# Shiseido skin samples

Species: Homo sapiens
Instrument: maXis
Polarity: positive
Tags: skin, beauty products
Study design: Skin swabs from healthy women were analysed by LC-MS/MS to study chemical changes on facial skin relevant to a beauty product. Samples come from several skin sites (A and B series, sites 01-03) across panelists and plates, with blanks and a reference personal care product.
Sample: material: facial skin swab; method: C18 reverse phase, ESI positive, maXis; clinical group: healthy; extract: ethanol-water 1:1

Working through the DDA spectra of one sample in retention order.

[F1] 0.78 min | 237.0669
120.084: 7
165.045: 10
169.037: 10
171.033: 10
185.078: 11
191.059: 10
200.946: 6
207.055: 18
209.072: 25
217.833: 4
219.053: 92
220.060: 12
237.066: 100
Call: Best ion formula, uncertain: C14H9N2O2+. Possibly formed in the source. Estimated probability 0.68.
Peaks: 237.066 C14H9N2O2+ (precursor) | 209.072 C13H9N2O+ loss of CO | 207.055 C13H7N2O+ loss of CH2O | 191.059 C13H7N2+ loss of CH2O2

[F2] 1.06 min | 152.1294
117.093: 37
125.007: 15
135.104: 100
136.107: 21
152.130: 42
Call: C6H18NO3+; most likely C6H14O3 as [M+NH4]+. No structure assigned. Estimated probability 0.98.
Chance of each structure for C6H14O3 [M+NH4]+: 1,1'-oxydi-2-propanol, CC(O)COCC(C)O, p=0.14 | 2-(2-Ethoxyethoxy)ethanol, CCOCCOCCO, p=0.11 | none of these, p=0.75
Peaks: 135.104 C6H15O3+ loss of NH3 | 117.093 C6H13O2+ loss of H2O + NH3

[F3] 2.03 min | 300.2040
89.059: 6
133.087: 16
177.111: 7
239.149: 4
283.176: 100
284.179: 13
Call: Hexaethylene glycol, OCCOCCOCCOCCOCCOCCO; C12H26O7, [M+NH4]+. No standard was run. Estimated probability 0.96.
Chance of each structure for C12H26O7 [M+NH4]+: Hexaethylene glycol, OCCOCCOCCOCCOCCOCCO, p=0.96 | none of these, p=0.04
Peaks: 283.176 C12H27O7+ loss of NH3 | 133.087 C6H13O3+ (*CCOCCOCCO) | 89.059 C4H9O2+ (*CCOCCO)

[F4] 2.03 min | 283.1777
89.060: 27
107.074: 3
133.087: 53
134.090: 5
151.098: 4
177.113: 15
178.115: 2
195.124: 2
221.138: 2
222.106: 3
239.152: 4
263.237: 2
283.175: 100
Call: [M+H]+, C12H26O7, O(CCO)CCOCCOCCOCCOCCO, Hexaethylene glycol [level 2] Regioisomers cannot be ruled out by MS2. Co-elutes with F3, which gives this ion as a fragment: possibly formed in the source.
Peaks: 283.175 C12H27O7+ (precursor) | 195.124 C8H19O5+ (*OCCOCCOCCOCCO) | 177.113 C8H17O4+ (*CCOCCOCCOCCO) | 151.098 C6H15O4+ (*OCCOCCOCCO) | 133.087 C6H13O3+ (*CCOCCOCCO) | 89.060 C4H9O2+ (*CCOCCO)

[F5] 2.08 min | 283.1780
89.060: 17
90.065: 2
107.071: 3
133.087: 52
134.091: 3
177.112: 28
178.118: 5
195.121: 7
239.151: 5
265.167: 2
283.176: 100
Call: Hexaethylene glycol, OCCOCCOCCOCCOCCOCCO; C12H26O7, [M+H]+. No standard was run. Likely class: Organooxygen compounds. Estimated probability 0.95.
Chance of each structure for C12H26O7 [M+H]+: Hexaethylene glycol, OCCOCCOCCOCCOCCOCCO, p=0.95 | none of these, p=0.05
Peaks: 283.176 C12H27O7+ (precursor) | 239.151 C10H23O6+ loss of C2H4O | 195.121 C8H19O5+ (*OCCOCCOCCOCCO) | 177.112 C8H17O4+ (*CCOCCOCCOCCO) | 133.087 C6H13O3+ (*CCOCCOCCO) | 107.071 C4H11O3+ (*OCCOCCO) | 89.060 C4H9O2+ (*CCOCCO)

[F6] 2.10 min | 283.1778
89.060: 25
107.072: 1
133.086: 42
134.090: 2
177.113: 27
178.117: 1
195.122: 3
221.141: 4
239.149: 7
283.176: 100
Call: Putatively Hexaethylene glycol (C12H26O7, [M+H]+): OCCOCCOCCOCCOCCOCCO.
Peaks: 283.176 C12H27O7+ (precursor) | 239.149 C10H23O6+ loss of C2H4O | 195.122 C8H19O5+ (*OCCOCCOCCOCCO) | 177.113 C8H17O4+ (*CCOCCOCCOCCO) | 133.086 C6H13O3+ (*CCOCCOCCO) | 89.060 C4H9O2+ (*CCOCCO)

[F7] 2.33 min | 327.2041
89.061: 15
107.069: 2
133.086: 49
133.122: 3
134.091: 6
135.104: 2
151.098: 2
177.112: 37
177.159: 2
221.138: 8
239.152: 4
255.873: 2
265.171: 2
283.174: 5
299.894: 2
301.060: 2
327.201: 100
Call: heptaethylene glycol, OCCOCCOCCOCCOCCOCCOCCO; C14H30O8, [M+H]+. No standard was run. Estimated probability 0.93.
Chance of each structure for C14H30O8 [M+H]+: heptaethylene glycol, OCCOCCOCCOCCOCCOCCOCCO, p=0.93 | none of these, p=0.07
Peaks: 327.201 C14H31O8+ (precursor) | 283.174 C12H27O7+ loss of C2H4O | 221.138 C10H21O5+ (*CCOCCOCCOCCOCCO) | 177.112 C8H17O4+ (*CCOCCOCCOCCO) | 133.122 C7H17O2+ loss of C7H14O6 | 133.086 C6H13O3+ (*CCOCCOCCO) | 107.069 C4H11O3+ (*OCCOCCO) | 89.061 C4H9O2+ (*CCOCCO)

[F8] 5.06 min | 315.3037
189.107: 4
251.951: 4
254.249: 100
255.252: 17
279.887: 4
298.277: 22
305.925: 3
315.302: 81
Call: C18H39N2O2+; most likely C18H38N2O2 as [M+H]+. No structure assigned. Estimated probability 0.98.
Chance of each structure for C18H38N2O2 [M+H]+: N-[2-(2-hydroxyethylamino)ethyl]tetradecanamide, CCCCCCCCCCCCCC(=O)NCCNCCO, p=0.30 | N-(2-aminoethyl)-N-(2-hydroxyethyl)tetradecanamide, CCCCCCCCCCCCCC(=O)N(CCN)CCO, p=0.07 | none of these, p=0.63
Peaks: 315.302 C18H39N2O2+ (precursor) | 298.277 C18H36NO2+ loss of NH3 | 254.249 C16H32NO+ loss of C2H7NO

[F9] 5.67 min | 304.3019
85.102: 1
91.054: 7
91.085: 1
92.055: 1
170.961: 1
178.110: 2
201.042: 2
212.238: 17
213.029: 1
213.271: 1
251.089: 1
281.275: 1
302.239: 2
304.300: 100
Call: Composition C21H38N+; not identified further. Estimated probability 0.97.
Peaks: 304.300 C21H38N+ (precursor) | 212.238 C14H30N+ loss of C7H8 | 91.054 C7H7+ | 85.102 C6H13+
